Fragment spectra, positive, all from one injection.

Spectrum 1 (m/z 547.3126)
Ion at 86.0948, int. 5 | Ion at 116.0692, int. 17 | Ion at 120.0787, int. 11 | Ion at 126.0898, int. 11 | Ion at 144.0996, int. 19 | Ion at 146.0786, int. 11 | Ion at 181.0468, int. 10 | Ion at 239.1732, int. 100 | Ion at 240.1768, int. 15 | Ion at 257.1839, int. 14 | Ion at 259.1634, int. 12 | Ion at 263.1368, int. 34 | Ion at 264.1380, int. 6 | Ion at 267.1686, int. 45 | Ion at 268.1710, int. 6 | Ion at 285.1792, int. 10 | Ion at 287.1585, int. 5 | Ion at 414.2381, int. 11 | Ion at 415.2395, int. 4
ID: C28H43N4O7+; most likely C28H42N4O7 as [M+H]+. No structure assigned. Estimated probability 0.90. It comes off at 3.5 min.
Fragment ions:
86.0948 = C5H12N+
116.0692 = C5H10NO2+
120.0787 = C8H10N+
126.0898 = C7H12NO+
144.0996 = C7H14NO2+
146.0786 = C6H12NO3+
181.0468 = C9H9O4+
239.1732 = C13H23N2O2+
257.1839 = C13H25N2O3+
259.1634 = C12H23N2O4+
263.1368 = C14H19N2O3+
267.1686 = C14H23N2O3+

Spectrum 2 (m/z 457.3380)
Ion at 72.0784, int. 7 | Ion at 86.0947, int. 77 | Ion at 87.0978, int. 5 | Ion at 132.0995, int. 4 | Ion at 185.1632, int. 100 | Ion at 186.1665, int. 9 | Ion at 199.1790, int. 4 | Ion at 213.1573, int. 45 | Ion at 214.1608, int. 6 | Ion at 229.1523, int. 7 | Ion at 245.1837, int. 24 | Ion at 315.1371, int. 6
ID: C23H45N4O5+; most likely C23H44N4O5 as [M+H]+. No structure assigned. Estimated probability 0.97. It comes off at 3.7 min.
Fragment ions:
86.0947 = C5H12N+
132.0995 = C6H14NO2+
185.1632 = C10H21N2O+
199.1790 = C11H23N2O+
213.1573 = C11H21N2O2+
229.1523 = C11H21N2O3+
245.1837 = C12H25N2O3+

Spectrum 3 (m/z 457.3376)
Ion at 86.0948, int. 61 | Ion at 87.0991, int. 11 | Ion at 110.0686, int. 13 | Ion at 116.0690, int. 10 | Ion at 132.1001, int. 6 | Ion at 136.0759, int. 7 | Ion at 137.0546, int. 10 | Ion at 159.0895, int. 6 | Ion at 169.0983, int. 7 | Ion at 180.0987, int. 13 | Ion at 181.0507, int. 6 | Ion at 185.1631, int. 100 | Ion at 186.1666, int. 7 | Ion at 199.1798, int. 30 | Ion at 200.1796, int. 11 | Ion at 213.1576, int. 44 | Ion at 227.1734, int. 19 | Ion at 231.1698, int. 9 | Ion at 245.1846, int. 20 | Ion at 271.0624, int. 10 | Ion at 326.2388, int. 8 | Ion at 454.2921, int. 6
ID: C23H45N4O5+; most likely C23H44N4O5 as [M+H]+. No structure assigned. Estimated probability 0.96. It comes off at 3.7 min.
Fragment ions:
86.0948 = C5H12N+
110.0686 = C5H8N3+
116.0690 = C5H10NO2+
132.1001 = C6H14NO2+
137.0546 = C3H9N2O4+
159.0895 = C10H11N2+
169.0983 = C13H13+
185.1631 = C10H21N2O+
199.1798 = C11H23N2O+
213.1576 = C11H21N2O2+
227.1734 = C12H23N2O2+
245.1846 = C12H25N2O3+
326.2388 = C17H32N3O3+ (C6H13NO2 lost)

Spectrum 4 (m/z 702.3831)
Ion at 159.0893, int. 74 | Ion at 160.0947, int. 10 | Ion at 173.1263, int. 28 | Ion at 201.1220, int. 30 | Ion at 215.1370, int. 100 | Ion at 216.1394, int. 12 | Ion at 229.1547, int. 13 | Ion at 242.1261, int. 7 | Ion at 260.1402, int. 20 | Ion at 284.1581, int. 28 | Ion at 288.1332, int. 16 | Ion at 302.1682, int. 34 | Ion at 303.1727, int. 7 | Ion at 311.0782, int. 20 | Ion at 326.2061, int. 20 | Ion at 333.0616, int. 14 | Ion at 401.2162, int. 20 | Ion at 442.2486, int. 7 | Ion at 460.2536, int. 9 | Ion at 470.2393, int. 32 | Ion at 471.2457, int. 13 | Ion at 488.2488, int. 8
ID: No confident match or formula. It comes off at 3.8 min.

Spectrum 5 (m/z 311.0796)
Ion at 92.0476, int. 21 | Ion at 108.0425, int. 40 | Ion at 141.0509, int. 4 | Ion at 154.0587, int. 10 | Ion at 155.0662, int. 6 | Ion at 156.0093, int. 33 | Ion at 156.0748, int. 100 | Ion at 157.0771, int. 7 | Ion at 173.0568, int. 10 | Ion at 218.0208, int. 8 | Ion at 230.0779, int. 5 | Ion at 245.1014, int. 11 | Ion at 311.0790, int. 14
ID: The ion is C12H15N4O4S+. Likely class: Benzene and substituted derivatives. Estimated probability 1.00. It comes off at 3.8 min.
Fragment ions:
92.0476 = C6H6N+
108.0425 = C6H6NO+
154.0587 = C6H8N3O2+ (C6H7NO2S lost)
156.0093 = C6H6NO2S+ (C6H9N3O2 lost)
156.0748 = C6H10N3O2+ (C6H5NO2S lost)
218.0208 = C6H8N3O4S+ (C6H7N lost)
245.1014 = C12H13N4O2+ (H2O2S lost)
311.0790 = C12H15N4O4S+ (precursor)

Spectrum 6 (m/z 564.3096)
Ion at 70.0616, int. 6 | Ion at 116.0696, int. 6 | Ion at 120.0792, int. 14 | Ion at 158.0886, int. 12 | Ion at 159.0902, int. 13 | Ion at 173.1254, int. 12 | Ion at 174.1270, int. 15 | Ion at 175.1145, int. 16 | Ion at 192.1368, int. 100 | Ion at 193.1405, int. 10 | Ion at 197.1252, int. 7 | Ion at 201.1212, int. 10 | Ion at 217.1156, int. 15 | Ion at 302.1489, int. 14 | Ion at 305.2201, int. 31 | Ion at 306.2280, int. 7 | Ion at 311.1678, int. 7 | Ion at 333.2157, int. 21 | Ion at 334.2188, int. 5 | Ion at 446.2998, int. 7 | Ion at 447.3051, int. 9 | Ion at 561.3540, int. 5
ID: Unassigned. It comes off at 4.0 min.

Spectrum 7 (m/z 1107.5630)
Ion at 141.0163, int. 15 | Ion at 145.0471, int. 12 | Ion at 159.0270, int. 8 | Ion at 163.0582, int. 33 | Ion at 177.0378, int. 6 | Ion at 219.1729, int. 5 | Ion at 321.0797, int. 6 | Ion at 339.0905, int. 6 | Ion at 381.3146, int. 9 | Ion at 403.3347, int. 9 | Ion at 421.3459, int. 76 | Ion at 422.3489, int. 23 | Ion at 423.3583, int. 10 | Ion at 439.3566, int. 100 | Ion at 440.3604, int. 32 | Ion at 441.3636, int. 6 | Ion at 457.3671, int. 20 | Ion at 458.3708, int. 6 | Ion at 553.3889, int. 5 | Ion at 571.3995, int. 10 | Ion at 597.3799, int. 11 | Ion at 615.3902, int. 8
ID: C53H86O24, [M+H]+: CC1(C)CC2C3=CCC4C5(C)CCC(OC6OC(C(=O)O)C(O)C(O)C6OC6OC(CO)C(O)C(O)C6O)C(C)(CO)C5CCC4(C)C3(C)CCC2(C)C(OC2OCC(O)C(OC3OC(CO)C(O)C(O)C3O)C2O)C1O or an isomer (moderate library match). Class: Prenol lipids. It comes off at 4.1 min.
Fragment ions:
141.0163 = C6H5O4+
145.0471 = C6H9O4+
159.0270 = C6H7O5+
163.0582 = C6H11O5+
219.1729 = C15H23O+
321.0797 = C12H17O10+
339.0905 = C12H19O11+
421.3459 = C23H49O6+
423.3583 = C30H47O+
615.3902 = C29H59O13+

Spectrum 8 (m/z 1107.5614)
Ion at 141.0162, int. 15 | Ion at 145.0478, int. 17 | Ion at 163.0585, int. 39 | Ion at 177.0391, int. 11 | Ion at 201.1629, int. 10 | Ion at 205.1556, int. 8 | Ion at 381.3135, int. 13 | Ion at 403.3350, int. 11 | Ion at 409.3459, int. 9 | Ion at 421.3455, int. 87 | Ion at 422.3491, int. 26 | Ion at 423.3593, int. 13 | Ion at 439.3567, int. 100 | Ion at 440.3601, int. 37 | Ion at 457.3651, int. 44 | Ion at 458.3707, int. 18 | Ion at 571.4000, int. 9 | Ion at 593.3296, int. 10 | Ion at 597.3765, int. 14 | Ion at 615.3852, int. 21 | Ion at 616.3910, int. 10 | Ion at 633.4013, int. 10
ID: [M+H]+ of C53H86O24; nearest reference CC1(C)CC2C3=CCC4C5(C)CCC(OC6OC(C(=O)O)C(O)C(O)C6OC6OC(CO)C(O)C(O)C6O)C(C)(CO)C5CCC4(C)C3(C)CCC2(C)C(OC2OCC(O)C(OC3OC(CO)C(O)C(O)C3O)C2O)C1O, or a close isomer. Belongs to Prenol lipids. It comes off at 4.1 min.
Fragment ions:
141.0162 = C6H5O4+
145.0478 = C6H9O4+
163.0585 = C6H11O5+
201.1629 = C15H21+
381.3135 = C27H41O+
423.3593 = C30H47O+
457.3651 = C30H49O3+

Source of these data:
Organism: Mus musculus
Mass spectrometer: maXis
Run details: time: day 11; extract: 50% methanol; health: unhealthy (Salmonella infected); treatment: Salmonella infection; sex: female; material: feces; method: C18 reverse phase, positive ESI, Bruker maXis Impact
Project: SEED - Mouse Fecal Samples
Keywords: mouse, fecal, CMI, SEED
Accession: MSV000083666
